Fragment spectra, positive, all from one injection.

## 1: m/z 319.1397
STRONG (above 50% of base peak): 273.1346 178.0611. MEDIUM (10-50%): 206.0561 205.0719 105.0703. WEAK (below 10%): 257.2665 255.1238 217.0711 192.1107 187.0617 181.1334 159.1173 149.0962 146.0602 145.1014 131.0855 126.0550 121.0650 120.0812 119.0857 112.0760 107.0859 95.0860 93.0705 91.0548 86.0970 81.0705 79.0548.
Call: Likely formula C15H18N4O4 ([M+H]+, ion C15H19N4O4+). Likely class: Carboxylic acids and derivatives. Retention time: 589 s.
Peaks: m/z 81.0705 C6H9+; m/z 86.0970 C5H12N+; m/z 91.0548 C7H7+; m/z 93.0705 C7H9+; m/z 105.0703 C8H9+; m/z 107.0859 C8H11+; m/z 112.0760 C6H10NO+; m/z 119.0857 C9H11+; m/z 120.0812 C8H10N+; m/z 131.0855 C10H11+; m/z 146.0602 C9H8NO+; m/z 149.0962 C10H13O+; m/z 178.0611 C8H8N3O2+; m/z 205.0719 C9H9N4O2+; m/z 206.0561 C9H8N3O3+; m/z 255.1238 C14H15N4O+; m/z 273.1346 C14H17N4O2+
Candidates for C15H18N4O4 [M+H]+, with the chance of each: CCC(C)C(NC(=O)c1ccc2nc(C)[nH]c(=O)c2n1)C(=O)O (in silico) 0.15; not listed 0.85

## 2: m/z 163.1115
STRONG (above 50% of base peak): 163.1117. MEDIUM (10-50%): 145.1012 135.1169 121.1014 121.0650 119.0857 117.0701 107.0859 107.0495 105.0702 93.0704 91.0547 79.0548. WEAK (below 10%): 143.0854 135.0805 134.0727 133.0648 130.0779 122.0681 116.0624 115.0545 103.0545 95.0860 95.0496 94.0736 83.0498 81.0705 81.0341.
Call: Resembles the [M+H-2H2O]+ spectrum of Dihydrojasmonic Acid (CCCCCC1C(=O)CCC1CC(=O)O, m/z 177.1274); the precursor differs by -CH2. Ion formula C11H15O+. Treat the relationship as a lead only. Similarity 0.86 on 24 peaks. Retention time: 641 s.
Peaks: m/z 79.0548 C6H7+; m/z 81.0341 C5H5O+; m/z 81.0705 C6H9+; m/z 83.0498 C5H7O+; m/z 91.0547 C7H7+; m/z 93.0704 C7H9+; m/z 95.0496 C6H7O+; m/z 95.0860 C7H11+; m/z 103.0545 C8H7+; m/z 105.0702 C8H9+; m/z 107.0495 C7H7O+; m/z 107.0859 C8H11+; m/z 117.0701 C9H9+; m/z 119.0857 C9H11+; m/z 121.0650 C8H9O+; m/z 121.1014 C9H13+; m/z 130.0779 C10H10+•; m/z 135.0805 C9H11O+; m/z 135.1169 C10H15+; m/z 145.1012 C11H13+; m/z 163.1117 C11H15O+ (precursor)

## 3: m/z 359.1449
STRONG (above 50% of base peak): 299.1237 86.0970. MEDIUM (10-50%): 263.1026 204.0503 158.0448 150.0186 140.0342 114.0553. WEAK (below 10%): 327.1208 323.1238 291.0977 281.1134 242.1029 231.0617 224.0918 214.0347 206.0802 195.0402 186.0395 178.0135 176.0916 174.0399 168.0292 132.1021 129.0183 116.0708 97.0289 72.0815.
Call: Likely formula C15H22N2O8 ([M+H]+, ion C15H23N2O8+). Likely class: Carboxylic acids and derivatives. Retention time: 571 s.
Peaks: m/z 86.0970 C5H12N+; m/z 114.0553 C5H8NO2+; m/z 129.0183 C5H5O4+; m/z 140.0342 C6H6NO3+; m/z 150.0186 C7H4NO3+; m/z 158.0448 C6H8NO4+; m/z 186.0395 C7H8NO5+; m/z 195.0402 C8H7N2O4+; m/z 204.0503 C7H10NO6+; m/z 214.0347 C8H8NO6+; m/z 263.1026 C13H15N2O4+; m/z 281.1134 C13H17N2O5+; m/z 299.1237 C13H19N2O6+

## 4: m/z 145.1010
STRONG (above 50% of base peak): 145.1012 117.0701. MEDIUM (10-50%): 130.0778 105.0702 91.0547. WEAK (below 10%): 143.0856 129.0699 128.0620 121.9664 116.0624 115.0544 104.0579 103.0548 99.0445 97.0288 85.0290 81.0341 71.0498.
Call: Composition C11H13+; not identified further. Possibly formed in the source. Possibly an in-source product of scan 2. Retention time: 641 s.
Peaks: m/z 91.0547 C7H7+; m/z 105.0702 C8H9+; m/z 115.0544 C9H7+; m/z 117.0701 C9H9+; m/z 130.0778 C10H10+•; m/z 145.1012 C11H13+ (precursor)

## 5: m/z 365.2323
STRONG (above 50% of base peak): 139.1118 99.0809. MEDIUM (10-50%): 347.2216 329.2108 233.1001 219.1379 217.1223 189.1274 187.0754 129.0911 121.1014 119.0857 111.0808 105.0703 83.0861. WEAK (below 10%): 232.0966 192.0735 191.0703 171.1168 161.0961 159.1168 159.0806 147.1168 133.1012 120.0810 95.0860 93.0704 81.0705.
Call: Composition C21H33O5+; not identified further. Retention time: 597 s.
Peaks: m/z 81.0705 C6H9+; m/z 83.0861 C6H11+; m/z 93.0704 C7H9+; m/z 95.0860 C7H11+; m/z 99.0809 C6H11O+; m/z 105.0703 C8H9+; m/z 111.0808 C7H11O+; m/z 119.0857 C9H11+; m/z 121.1014 C9H13+; m/z 129.0911 C7H13O2+; m/z 133.1012 C10H13+; m/z 139.1118 C9H15O+; m/z 147.1168 C11H15+; m/z 159.0806 C11H11O+; m/z 159.1168 C12H15+; m/z 161.0961 C11H13O+; m/z 171.1168 C13H15+; m/z 187.0754 C12H11O2+; m/z 189.1274 C13H17O+; m/z 191.0703 C11H11O3+; m/z 217.1223 C14H17O2+; m/z 219.1379 C14H19O2+; m/z 329.2108 C21H29O3+; m/z 347.2216 C21H31O4+

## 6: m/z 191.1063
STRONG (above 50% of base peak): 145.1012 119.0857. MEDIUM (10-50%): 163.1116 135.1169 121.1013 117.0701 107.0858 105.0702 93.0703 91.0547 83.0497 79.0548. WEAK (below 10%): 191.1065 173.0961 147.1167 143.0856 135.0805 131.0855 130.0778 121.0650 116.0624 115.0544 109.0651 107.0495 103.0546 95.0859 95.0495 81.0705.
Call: Composition C12H15O2+; not identified further. Retention time: 640 s.
Peaks: m/z 79.0548 C6H7+; m/z 81.0705 C6H9+; m/z 83.0497 C5H7O+; m/z 91.0547 C7H7+; m/z 93.0703 C7H9+; m/z 105.0702 C8H9+; m/z 107.0495 C7H7O+; m/z 107.0858 C8H11+; m/z 117.0701 C9H9+; m/z 119.0857 C9H11+; m/z 121.0650 C8H9O+; m/z 121.1013 C9H13+; m/z 135.0805 C9H11O+; m/z 135.1169 C10H15+; m/z 143.0856 C11H11+; m/z 145.1012 C11H13+; m/z 147.1167 C11H15+; m/z 163.1116 C11H15O+; m/z 191.1065 C12H15O2+ (precursor)

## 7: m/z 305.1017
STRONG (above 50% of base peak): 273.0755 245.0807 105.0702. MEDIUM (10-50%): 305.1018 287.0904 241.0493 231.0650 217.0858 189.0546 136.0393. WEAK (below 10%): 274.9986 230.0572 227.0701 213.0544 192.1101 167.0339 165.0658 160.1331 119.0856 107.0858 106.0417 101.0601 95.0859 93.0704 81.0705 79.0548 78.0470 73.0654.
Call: Composition C16H17O6+; not identified further. Retention time: 635 s.
Peaks: m/z 73.0654 C4H9O+; m/z 81.0705 C6H9+; m/z 101.0601 C5H9O2+; m/z 105.0702 C8H9+; m/z 107.0858 C8H11+; m/z 119.0856 C9H11+; m/z 167.0339 C8H7O4+; m/z 189.0546 C11H9O3+; m/z 213.0544 C13H9O3+; m/z 217.0858 C13H13O3+; m/z 231.0650 C13H11O4+; m/z 241.0493 C14H9O4+; m/z 245.0807 C14H13O4+; m/z 273.0755 C15H13O5+; m/z 305.1018 C16H17O6+ (precursor)

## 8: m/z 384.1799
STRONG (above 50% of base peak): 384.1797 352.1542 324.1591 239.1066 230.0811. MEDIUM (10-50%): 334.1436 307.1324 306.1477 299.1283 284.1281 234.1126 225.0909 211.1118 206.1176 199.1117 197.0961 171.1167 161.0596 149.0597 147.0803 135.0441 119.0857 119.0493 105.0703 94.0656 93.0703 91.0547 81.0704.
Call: Likely formula C22H25NO5 ([M+H]+, ion C22H26NO5+). Retention time: 644 s.
Peaks: m/z 81.0704 C6H9+; m/z 91.0547 C7H7+; m/z 93.0703 C7H9+; m/z 94.0656 C6H8N+; m/z 105.0703 C8H9+; m/z 119.0493 C8H7O+; m/z 119.0857 C9H11+; m/z 135.0441 C8H7O2+; m/z 147.0803 C10H11O+; m/z 149.0597 C9H9O2+; m/z 161.0596 C10H9O2+; m/z 171.1167 C13H15+; m/z 197.0961 C14H13O+; m/z 199.1117 C14H15O+; m/z 206.1176 C12H16NO2+; m/z 211.1118 C15H15O+; m/z 225.0909 C15H13O2+; m/z 230.0811 C13H12NO3+; m/z 234.1126 C13H16NO3+; m/z 239.1066 C16H15O2+; m/z 284.1281 C17H18NO3+; m/z 299.1283 C18H19O4+; m/z 306.1477 C17H22O5+•; m/z 307.1324 C20H19O3+; m/z 324.1591 C20H22NO3+; m/z 334.1436 C21H20NO3+; m/z 352.1542 C21H22NO4+; m/z 384.1797 C22H26NO5+ (precursor)

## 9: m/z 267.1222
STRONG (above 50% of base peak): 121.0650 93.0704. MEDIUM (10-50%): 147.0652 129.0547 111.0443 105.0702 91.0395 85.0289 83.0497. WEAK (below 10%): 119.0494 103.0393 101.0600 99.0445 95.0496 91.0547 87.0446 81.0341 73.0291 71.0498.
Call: Composition C14H19O5+; not identified further. Retention time: 639 s.
Peaks: m/z 81.0341 C5H5O+; m/z 83.0497 C5H7O+; m/z 85.0289 C4H5O2+; m/z 91.0395 C3H7O3+; m/z 91.0547 C7H7+; m/z 93.0704 C7H9+; m/z 99.0445 C5H7O2+; m/z 105.0702 C8H9+; m/z 111.0443 C6H7O2+; m/z 121.0650 C8H9O+; m/z 129.0547 C6H9O3+; m/z 147.0652 C6H11O4+
Candidates for C14H20O6 [M+H-H2O]+, with the chance of each: Cc1ccc(C2OC(CO)C(O)C(C(O)CO)O2)cc1 0.06; Cc1ccc(C2OCC(O)C(C(O)C(O)CO)O2)cc1 0.06; not listed 0.88

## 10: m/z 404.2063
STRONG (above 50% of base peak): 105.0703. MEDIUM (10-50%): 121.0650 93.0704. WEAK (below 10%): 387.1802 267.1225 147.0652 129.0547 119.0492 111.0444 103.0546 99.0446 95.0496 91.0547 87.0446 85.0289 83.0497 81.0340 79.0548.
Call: Likely formula C22H26O6 ([M+NH4]+, ion C22H30NO6+). Retention time: 639 s.
Peaks: m/z 93.0704 C7H9+; m/z 105.0703 C8H9+; m/z 121.0650 C8H9O+; m/z 129.0547 C6H9O3+; m/z 147.0652 C6H11O4+
Candidates for C22H26O6 [M+NH4]+, with the chance of each: Cc1ccc(C2OC3COC(c4ccc(C)cc4)OC3C(C(O)CO)O2)cc1 0.47; Cc1ccc(C2OCC(C(O)C(O)C3COC(c4ccc(C)cc4)O3)O2)cc1 0.09; Cc1ccccc1C1OC2COC(c3ccccc3C)OC2C(C(O)CO)O1 0.04; Cc1ccc(C2OCC(C3OC(c4ccc(C)cc4)OC3C(O)CO)O2)cc1 0.03; not listed 0.37

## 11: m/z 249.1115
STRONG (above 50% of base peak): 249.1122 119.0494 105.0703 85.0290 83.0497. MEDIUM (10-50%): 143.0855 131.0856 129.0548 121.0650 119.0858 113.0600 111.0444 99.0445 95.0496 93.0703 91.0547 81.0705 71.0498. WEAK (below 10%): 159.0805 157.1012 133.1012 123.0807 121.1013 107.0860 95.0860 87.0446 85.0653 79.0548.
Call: Composition C14H17O4+; not identified further. Retention time: 638 s.
Peaks: m/z 71.0498 C4H7O+; m/z 79.0548 C6H7+; m/z 81.0705 C6H9+; m/z 83.0497 C5H7O+; m/z 85.0290 C4H5O2+; m/z 85.0653 C5H9O+; m/z 87.0446 C4H7O2+; m/z 91.0547 C7H7+; m/z 93.0703 C7H9+; m/z 95.0496 C6H7O+; m/z 95.0860 C7H11+; m/z 99.0445 C5H7O2+; m/z 105.0703 C8H9+; m/z 107.0860 C8H11+; m/z 111.0444 C6H7O2+; m/z 113.0600 C6H9O2+; m/z 119.0494 C8H7O+; m/z 119.0858 C9H11+; m/z 121.0650 C8H9O+; m/z 121.1013 C9H13+; m/z 123.0807 C8H11O+; m/z 129.0548 C6H9O3+; m/z 131.0856 C10H11+; m/z 133.1012 C10H13+; m/z 143.0855 C11H11+; m/z 157.1012 C12H13+; m/z 159.0805 C11H11O+; m/z 249.1122 C14H17O4+ (precursor)
Candidates for C14H16O4 [M+H]+, with the chance of each: Cc1ccc(C2OCC3OC=CC(O)C3O2)cc1 0.10; not listed 0.90

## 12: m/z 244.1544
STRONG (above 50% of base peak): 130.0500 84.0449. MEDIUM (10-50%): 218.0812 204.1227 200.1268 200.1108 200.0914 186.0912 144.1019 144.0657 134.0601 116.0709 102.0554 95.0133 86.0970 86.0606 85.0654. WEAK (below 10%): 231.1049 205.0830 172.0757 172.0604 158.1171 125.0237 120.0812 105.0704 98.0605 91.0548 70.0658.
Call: Composition C12H22NO4+; not identified further. Likely class: Carboxylic acids and derivatives. Retention time: 579 s.
Peaks: m/z 70.0658 C4H8N+; m/z 84.0449 C4H6NO+; m/z 85.0654 C5H9O+; m/z 86.0606 C4H8NO+; m/z 86.0970 C5H12N+; m/z 91.0548 C7H7+; m/z 95.0133 C5H3O2+; m/z 98.0605 C5H8NO+; m/z 102.0554 C4H8NO2+; m/z 105.0704 C8H9+; m/z 116.0709 C5H10NO2+; m/z 120.0812 C8H10N+; m/z 125.0237 C6H5O3+; m/z 130.0500 C5H8NO3+; m/z 134.0601 C8H8NO+; m/z 144.0657 C6H10NO3+; m/z 144.1019 C7H14NO2+; m/z 158.1171 C8H16NO2+; m/z 172.0604 C7H10NO4+; m/z 200.0914 C9H14NO4+; m/z 204.1227 C9H18NO4+

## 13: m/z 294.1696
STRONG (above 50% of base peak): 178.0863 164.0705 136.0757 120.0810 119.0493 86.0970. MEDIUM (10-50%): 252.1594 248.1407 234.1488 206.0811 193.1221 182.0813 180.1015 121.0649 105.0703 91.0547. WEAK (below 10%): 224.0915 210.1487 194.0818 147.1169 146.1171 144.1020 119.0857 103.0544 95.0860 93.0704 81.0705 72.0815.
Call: Composition C16H24NO4+; not identified further. Likely class: Carboxylic acids and derivatives. Retention time: 622 s.
Peaks: m/z 72.0815 C4H10N+; m/z 81.0705 C6H9+; m/z 86.0970 C5H12N+; m/z 91.0547 C7H7+; m/z 93.0704 C7H9+; m/z 95.0860 C7H11+; m/z 103.0544 C8H7+; m/z 105.0703 C8H9+; m/z 119.0493 C8H7O+; m/z 119.0857 C9H11+; m/z 120.0810 C8H10N+; m/z 121.0649 C8H9O+; m/z 136.0757 C8H10NO+; m/z 144.1020 C7H14NO2+; m/z 146.1171 C7H16NO2+; m/z 147.1169 C11H15+; m/z 164.0705 C9H10NO2+; m/z 178.0863 C10H12NO2+; m/z 180.1015 C10H14NO2+; m/z 182.0813 C9H12NO3+; m/z 193.1221 C12H17O2+; m/z 194.0818 C10H12NO3+; m/z 206.0811 C11H12NO3+; m/z 210.1487 C12H20NO2+; m/z 224.0915 C11H14NO4+; m/z 234.1488 C14H20NO2+; m/z 248.1407 C15H20O3+•; m/z 252.1594 C14H22NO3+

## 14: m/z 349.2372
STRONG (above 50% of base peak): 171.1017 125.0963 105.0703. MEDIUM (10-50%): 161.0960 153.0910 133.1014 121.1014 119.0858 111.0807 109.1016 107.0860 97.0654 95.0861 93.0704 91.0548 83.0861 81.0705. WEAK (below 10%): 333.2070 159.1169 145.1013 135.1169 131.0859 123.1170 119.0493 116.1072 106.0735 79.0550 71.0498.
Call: Likely formula C21H32O4 ([M+H]+, ion C21H33O4+). Retention time: 648 s.
Peaks: m/z 71.0498 C4H7O+; m/z 79.0550 C6H7+; m/z 81.0705 C6H9+; m/z 83.0861 C6H11+; m/z 91.0548 C7H7+; m/z 93.0704 C7H9+; m/z 95.0861 C7H11+; m/z 97.0654 C6H9O+; m/z 105.0703 C8H9+; m/z 107.0860 C8H11+; m/z 109.1016 C8H13+; m/z 111.0807 C7H11O+; m/z 119.0493 C8H7O+; m/z 119.0858 C9H11+; m/z 121.1014 C9H13+; m/z 123.1170 C9H15+; m/z 125.0963 C8H13O+; m/z 131.0859 C10H11+; m/z 133.1014 C10H13+; m/z 135.1169 C10H15+; m/z 145.1013 C11H13+; m/z 153.0910 C9H13O2+; m/z 159.1169 C12H15+; m/z 161.0960 C11H13O+; m/z 171.1017 C9H15O3+; m/z 333.2070 C20H29O4+
Candidates for C21H32O4 [M+H]+, with the chance of each: Alfadolone, CC12CC(=O)C3C(CCC4CC(O)CCC43C)C1CCC2C(=O)CO 0.26; COC(=O)C1CC23CCC4C(C)(C(=O)O)CCCC4(C)C2CCC1C3 0.04; CC1(C)C(=O)C23CCC4C(C)(C(=O)O)CCCC4(C)C2C(O)CC1C3 0.03; not listed 0.67

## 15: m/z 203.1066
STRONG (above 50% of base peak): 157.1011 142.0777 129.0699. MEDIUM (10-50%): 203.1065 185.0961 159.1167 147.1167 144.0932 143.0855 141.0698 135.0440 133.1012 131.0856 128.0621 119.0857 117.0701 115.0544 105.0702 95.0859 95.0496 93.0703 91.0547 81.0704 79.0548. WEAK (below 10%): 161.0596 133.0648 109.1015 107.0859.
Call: Composition C13H15O2+; not identified further. Retention time: 647 s.
Peaks: m/z 79.0548 C6H7+; m/z 81.0704 C6H9+; m/z 91.0547 C7H7+; m/z 93.0703 C7H9+; m/z 95.0496 C6H7O+; m/z 95.0859 C7H11+; m/z 105.0702 C8H9+; m/z 107.0859 C8H11+; m/z 115.0544 C9H7+; m/z 117.0701 C9H9+; m/z 119.0857 C9H11+; m/z 128.0621 C10H8+•; m/z 129.0699 C10H9+; m/z 131.0856 C10H11+; m/z 133.0648 C9H9O+; m/z 133.1012 C10H13+; m/z 135.0440 C8H7O2+; m/z 141.0698 C11H9+; m/z 142.0777 C11H10+•; m/z 143.0855 C11H11+; m/z 144.0932 C11H12+•; m/z 147.1167 C11H15+; m/z 157.1011 C12H13+; m/z 159.1167 C12H15+; m/z 161.0596 C10H9O2+; m/z 185.0961 C13H13O+; m/z 203.1065 C13H15O2+ (precursor)

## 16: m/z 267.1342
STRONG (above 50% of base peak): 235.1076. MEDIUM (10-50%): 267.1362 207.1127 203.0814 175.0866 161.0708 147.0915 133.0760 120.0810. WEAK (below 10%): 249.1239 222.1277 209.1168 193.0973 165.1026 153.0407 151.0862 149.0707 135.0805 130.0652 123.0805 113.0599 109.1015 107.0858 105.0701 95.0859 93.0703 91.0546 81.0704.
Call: Likely formula C13H18N2O4 ([M+H]+, ion C13H19N2O4+). Retention time: 574 s.
Peaks: m/z 120.0810 C8H10N+; m/z 130.0652 C9H8N+; m/z 133.0760 C8H9N2+; m/z 135.0805 C9H11O+; m/z 147.0915 C9H11N2+; m/z 151.0862 C8H11N2O+; m/z 161.0708 C9H9N2O+; m/z 175.0866 C10H11N2O+; m/z 193.0973 C10H13N2O2+; m/z 203.0814 C11H11N2O2+; m/z 207.1127 C11H15N2O2+; m/z 235.1076 C12H15N2O3+; m/z 267.1362 C13H19N2O4+ (precursor)

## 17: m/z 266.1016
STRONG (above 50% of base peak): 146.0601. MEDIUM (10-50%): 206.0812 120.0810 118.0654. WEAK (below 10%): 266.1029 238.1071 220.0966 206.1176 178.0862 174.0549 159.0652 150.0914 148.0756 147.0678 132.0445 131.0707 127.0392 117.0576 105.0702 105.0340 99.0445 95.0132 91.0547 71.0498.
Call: Composition C13H16NO5+; not identified further. Retention time: 584 s.
Peaks: m/z 118.0654 C8H8N+; m/z 120.0810 C8H10N+; m/z 146.0601 C9H8NO+; m/z 148.0756 C9H10NO+; m/z 178.0862 C10H12NO2+; m/z 206.0812 C11H12NO3+; m/z 266.1029 C13H16NO5+ (precursor)

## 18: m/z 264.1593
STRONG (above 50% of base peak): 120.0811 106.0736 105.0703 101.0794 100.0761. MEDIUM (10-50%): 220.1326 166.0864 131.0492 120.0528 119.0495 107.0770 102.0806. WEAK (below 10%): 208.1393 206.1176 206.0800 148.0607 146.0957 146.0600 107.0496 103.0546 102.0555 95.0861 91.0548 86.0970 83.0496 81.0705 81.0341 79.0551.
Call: Likely formula C15H21NO3 ([M+H]+, ion C15H22NO3+). Retention time: 602 s.
Peaks: m/z 79.0551 C6H7+; m/z 81.0341 C5H5O+; m/z 81.0705 C6H9+; m/z 86.0970 C5H12N+; m/z 91.0548 C7H7+; m/z 100.0761 C5H10NO+; m/z 102.0555 C4H8NO2+; m/z 103.0546 C8H7+; m/z 105.0703 C8H9+; m/z 107.0496 C7H7O+; m/z 119.0495 C8H7O+; m/z 120.0811 C8H10N+; m/z 131.0492 C9H7O+; m/z 146.0600 C9H8NO+; m/z 166.0864 C9H12NO2+; m/z 206.1176 C12H16NO2+

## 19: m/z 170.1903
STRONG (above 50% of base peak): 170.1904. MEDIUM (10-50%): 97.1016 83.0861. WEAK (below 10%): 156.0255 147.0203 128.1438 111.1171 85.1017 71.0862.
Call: Composition C11H24N+; not identified further. Retention time: 587 s.
Peaks: m/z 71.0862 C5H11+; m/z 83.0861 C6H11+; m/z 85.1017 C6H13+; m/z 97.1016 C7H13+; m/z 111.1171 C8H15+; m/z 128.1438 C8H18N+; m/z 170.1904 C11H24N+ (precursor)

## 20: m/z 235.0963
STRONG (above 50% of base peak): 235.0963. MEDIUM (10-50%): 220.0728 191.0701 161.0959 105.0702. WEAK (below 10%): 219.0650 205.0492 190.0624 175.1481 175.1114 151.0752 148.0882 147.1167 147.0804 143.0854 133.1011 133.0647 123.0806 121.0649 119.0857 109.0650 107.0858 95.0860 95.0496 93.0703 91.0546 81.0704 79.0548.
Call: Composition C13H15O4+; not identified further. Retention time: 606 s.
Peaks: m/z 79.0548 C6H7+; m/z 91.0546 C7H7+; m/z 93.0703 C7H9+; m/z 95.0496 C6H7O+; m/z 105.0702 C8H9+; m/z 107.0858 C8H11+; m/z 119.0857 C9H11+; m/z 121.0649 C8H9O+; m/z 133.1011 C10H13+; m/z 147.0804 C10H11O+; m/z 147.1167 C11H15+; m/z 151.0752 C9H11O2+; m/z 161.0959 C11H13O+; m/z 191.0701 C11H11O3+; m/z 219.0650 C12H11O4+; m/z 220.0728 C12H12O4+•; m/z 235.0963 C13H15O4+ (precursor)

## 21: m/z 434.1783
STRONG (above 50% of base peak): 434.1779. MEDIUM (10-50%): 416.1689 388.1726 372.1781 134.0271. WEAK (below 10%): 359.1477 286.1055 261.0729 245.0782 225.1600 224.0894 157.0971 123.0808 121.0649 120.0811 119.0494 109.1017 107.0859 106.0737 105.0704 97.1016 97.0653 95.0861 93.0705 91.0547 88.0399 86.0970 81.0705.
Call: Likely formula C20H29NO8 ([M+Na]+, ion C20H29NNaO8+). Retention time: 628 s.
Peaks: m/z 81.0705 C6H9+; m/z 86.0970 C5H12N+; m/z 88.0399 C3H6NO2+; m/z 91.0547 C7H7+; m/z 93.0705 C7H9+; m/z 95.0861 C7H11+; m/z 97.0653 C6H9O+; m/z 97.1016 C7H13+; m/z 105.0704 C8H9+; m/z 107.0859 C8H11+; m/z 109.1017 C8H13+; m/z 119.0494 C8H7O+; m/z 120.0811 C8H10N+; m/z 121.0649 C8H9O+; m/z 123.0808 C8H11O+; m/z 224.0894 C9H15NNaO4+; m/z 245.0782 C12H14NaO4+; m/z 286.1055 C14H17NNaO4+; m/z 359.1477 C18H24NaO6+; m/z 372.1781 C19H27NNaO5+; m/z 388.1726 C19H27NNaO6+; m/z 416.1689 C20H27NNaO7+; m/z 434.1779 C20H29NNaO8+ (precursor)

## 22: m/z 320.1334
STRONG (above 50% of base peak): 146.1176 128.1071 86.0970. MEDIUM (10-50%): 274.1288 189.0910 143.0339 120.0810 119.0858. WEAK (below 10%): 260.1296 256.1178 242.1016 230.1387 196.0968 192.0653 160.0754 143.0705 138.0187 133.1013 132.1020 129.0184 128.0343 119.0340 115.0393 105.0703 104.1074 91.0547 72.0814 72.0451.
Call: Tentative composition C13H22NO8+. Retention time: 574 s.
Peaks: m/z 72.0451 C3H6NO+; m/z 86.0970 C5H12N+; m/z 104.1074 C5H14NO+; m/z 105.0703 C8H9+; m/z 115.0393 C5H7O3+; m/z 119.0340 C4H7O4+; m/z 119.0858 C9H11+; m/z 120.0810 C8H10N+; m/z 128.1071 C7H14NO+; m/z 129.0184 C5H5O4+; m/z 132.1020 C6H14NO2+; m/z 133.1013 C10H13+; m/z 143.0339 C6H7O4+; m/z 146.1176 C7H16NO2+; m/z 189.0910 C12H13O2+; m/z 196.0968 C10H14NO3+; m/z 230.1387 C11H20NO4+; m/z 256.1178 C12H18NO5+; m/z 274.1288 C12H20NO6+

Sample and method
Organism listed for the study: Streptomyces
MS platform: Q Exactive
Extract: methanol
Project: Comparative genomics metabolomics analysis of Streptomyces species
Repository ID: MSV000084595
